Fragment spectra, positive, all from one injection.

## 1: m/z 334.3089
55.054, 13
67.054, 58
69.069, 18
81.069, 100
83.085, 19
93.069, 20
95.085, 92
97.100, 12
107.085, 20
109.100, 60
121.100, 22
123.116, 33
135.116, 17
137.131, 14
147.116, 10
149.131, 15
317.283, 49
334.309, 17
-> Composition C22H40NO+; not identified further. Class: Fatty Acyls. RT 14.0 min.
Annotated peaks: 334.309: C22H40NO+ precursor | 149.131: C11H17+ loss of C11H23NO | 147.116: C11H15+ loss of C11H25NO | 137.131: C10H17+ loss of C12H23NO | 135.116: C10H15+ loss of C12H25NO | 123.116: C9H15+ | 121.100: C9H13+ | 109.100: C8H13+ | 107.085: C8H11+ | 97.100: C7H13+ | 95.085: C7H11+ | 93.069: C7H9+ | 83.085: C6H11+ | 81.069: C6H9+ | 69.069: C5H9+ | 67.054: C5H7+ | 55.054: C4H7+

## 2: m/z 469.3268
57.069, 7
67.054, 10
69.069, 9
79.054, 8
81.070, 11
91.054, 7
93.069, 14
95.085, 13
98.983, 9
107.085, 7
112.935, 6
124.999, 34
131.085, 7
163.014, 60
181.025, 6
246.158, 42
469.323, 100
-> Composition C28H46NaO4+; not identified further. This ion alone may not settle the call. RT 13.8 min.
Annotated peaks: 469.323: C28H46NaO4+ precursor | 131.085: C10H11+ | 107.085: C8H11+ | 95.085: C7H11+ | 93.069: C7H9+ | 91.054: C7H7+ | 81.070: C6H9+ | 79.054: C6H7+ | 69.069: C5H9+ | 67.054: C5H7+ | 57.069: C4H9+

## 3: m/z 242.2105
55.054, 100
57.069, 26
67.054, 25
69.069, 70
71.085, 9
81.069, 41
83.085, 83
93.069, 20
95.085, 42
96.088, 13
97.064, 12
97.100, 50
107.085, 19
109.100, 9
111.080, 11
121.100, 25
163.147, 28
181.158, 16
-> Tentative composition C14H28NO2+. RT 14.0 min.
Annotated peaks: 181.158: C12H21O+ loss of C2H7NO | 163.147: C12H19+ loss of C2H9NO2 | 121.100: C9H13+ loss of C5H15NO2 | 111.080: C7H11O+ loss of C7H17NO | 109.100: C8H13+ loss of C6H15NO2 | 107.085: C8H11+ loss of C6H17NO2 | 97.100: C7H13+ loss of C7H15NO2 | 97.064: C6H9O+ loss of C8H19NO | 95.085: C7H11+ loss of C7H17NO2 | 93.069: C7H9+ loss of C7H19NO2 | 83.085: C6H11+ loss of C8H17NO2 | 81.069: C6H9+ loss of C8H19NO2 | 71.085: C5H11+ loss of C9H17NO2 | 69.069: C5H9+ loss of C9H19NO2 | 67.054: C5H7+ loss of C9H21NO2 | 57.069: C4H9+ loss of C10H19NO2 | 55.054: C4H7+ loss of C10H21NO2

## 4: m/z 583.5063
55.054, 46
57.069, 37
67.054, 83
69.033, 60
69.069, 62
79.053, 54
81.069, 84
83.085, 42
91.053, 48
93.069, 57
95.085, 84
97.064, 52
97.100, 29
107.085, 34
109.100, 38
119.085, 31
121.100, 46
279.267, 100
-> Tentative composition C39H67O3+. This ion alone may not settle the call. RT 14.0 min.
Annotated peaks: 279.267: C19H35O+ | 121.100: C9H13+ | 119.085: C9H11+ | 109.100: C8H13+ | 107.085: C8H11+ | 97.100: C7H13+ | 97.064: C6H9O+ | 95.085: C7H11+ | 93.069: C7H9+ | 91.053: C7H7+ | 83.085: C6H11+ | 81.069: C6H9+ | 79.053: C6H7+ | 69.069: C5H9+ | 69.033: C4H5O+ | 67.054: C5H7+ | 57.069: C4H9+ | 55.054: C4H7+

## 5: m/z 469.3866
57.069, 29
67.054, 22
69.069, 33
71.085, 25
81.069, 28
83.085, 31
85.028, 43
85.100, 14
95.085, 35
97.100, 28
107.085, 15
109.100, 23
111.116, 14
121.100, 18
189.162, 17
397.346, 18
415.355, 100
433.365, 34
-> Level 4: C28H52O5 | [M+H]+. RT 14.1 min.
Annotated peaks: 433.365: C28H49O3+ loss of 2 H2O | 415.355: C28H47O2+ loss of 3 H2O | 189.162: C14H21+ | 121.100: C9H13+ | 111.116: C8H15+ | 109.100: C8H13+ | 107.085: C8H11+ | 97.100: C7H13+ | 95.085: C7H11+ | 85.100: C6H13+ | 85.028: C4H5O2+ | 83.085: C6H11+ | 81.069: C6H9+ | 71.085: C5H11+ | 69.069: C5H9+ | 67.054: C5H7+ | 57.069: C4H9+

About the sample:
Sample origin: Homo sapiens
Acquired on: Orbitrap Fusion Lumos
Preparation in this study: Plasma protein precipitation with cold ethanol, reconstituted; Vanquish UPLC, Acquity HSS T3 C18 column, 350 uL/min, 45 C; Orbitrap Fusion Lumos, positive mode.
Group: suite 1 material B
Extract: cold ethanol protein precipitation
Method: C18 HSS T3, positive mode
Material: plasma (NIST RM 8231 suite)
Project: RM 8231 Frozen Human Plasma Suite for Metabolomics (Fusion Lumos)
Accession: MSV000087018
